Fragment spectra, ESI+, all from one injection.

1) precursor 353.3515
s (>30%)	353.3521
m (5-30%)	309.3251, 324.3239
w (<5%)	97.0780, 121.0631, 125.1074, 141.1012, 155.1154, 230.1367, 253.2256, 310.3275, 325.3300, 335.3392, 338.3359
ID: Main product ions: 324.3239 C21H42NO+, 309.3251 C20H41N2+. Likely formula C22H44N2O ([M+H]+, ion C22H45N2O+). Observed at 8.4 min.
Candidates, with the chance of each: 2-(2-heptadecyl-4,5-dihydroimidazol-1-yl)ethanol, CCCCCCCCCCCCCCCCCC1=NCCN1CCO as [M+H]+ 0.43 | 2-[2-(15-methylhexadecyl)-4,5-dihydroimidazol-1-yl]ethanol, CC(C)CCCCCCCCCCCCCCC1=NCCN1CCO as [M+H]+ 0.08 | CCCCCCCCCCCCCCCC1=NCC[N+]1(CC)CCO as [M]+ 0.04 | other 0.45

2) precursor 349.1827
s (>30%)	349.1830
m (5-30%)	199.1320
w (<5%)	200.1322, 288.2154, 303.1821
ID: Best structure, with high confidence: heptaethylene glycol, OCCOCCOCCOCCOCCOCCOCCO (C14H30O8, [M+Na]+). Likely class: Organooxygen compounds. This ion alone may not settle the call. Observed at 3.2 min.

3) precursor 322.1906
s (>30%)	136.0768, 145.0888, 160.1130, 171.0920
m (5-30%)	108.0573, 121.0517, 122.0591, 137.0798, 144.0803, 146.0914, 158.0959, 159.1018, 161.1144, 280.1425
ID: Fragments: 160.1130 C11H14N+, 136.0768 C8H10NO+. Composition C20H24N3O+; not identified further. Observed at 5.7 min.

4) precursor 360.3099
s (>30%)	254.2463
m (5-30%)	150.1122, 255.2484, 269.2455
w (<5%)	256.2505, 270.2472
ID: Fragment formulas: 269.2455 C17H33O2+, 254.2463 C16H32NO+, 150.1122 C6H16NO3+. Likely formula C20H41NO4 ([M+H]+, ion C20H42NO4+). Likely class: Carboxylic acids and derivatives. Observed at 7.9 min.
Candidates for C20H41NO4 [M+H]+, with the chance of each: CCCCCCCCCCCCN(CCOCCOCCO)C(C)=O (in silico) 0.14 | other 0.86

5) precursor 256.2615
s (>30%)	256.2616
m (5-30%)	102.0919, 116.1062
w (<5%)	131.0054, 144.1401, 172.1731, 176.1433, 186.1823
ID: Main product ions: 144.1401 C8H18NO+, 116.1062 C6H14NO+, 102.0919 C5H12NO+. Likely formula C16H33NO ([M+H]+, ion C16H34NO+). Likely class: Fatty Acyls. Observed at 9.3 min.
Candidates for C16H33NO [M+H]+, with the chance of each: N-undecylpentanamide, CCCCCCCCCCCNC(=O)CCCC 0.39 | N-(9-methyldecyl)pentanamide, CCCCC(=O)NCCCCCCCCC(C)C 0.09 | amylamine-C11:0, CCCCCCCCCCC(=O)NCCCCC 0.06 | N-(3-methylbutyl)undecanamide, CCCCCCCCCCC(=O)NCCC(C)C 0.06 | other 0.40

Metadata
Organism listed for the study: Homo sapiens
Acquired on: maXis
Material: child mattress dust
Health: no asthma
Study: Mattress Dust
MassIVE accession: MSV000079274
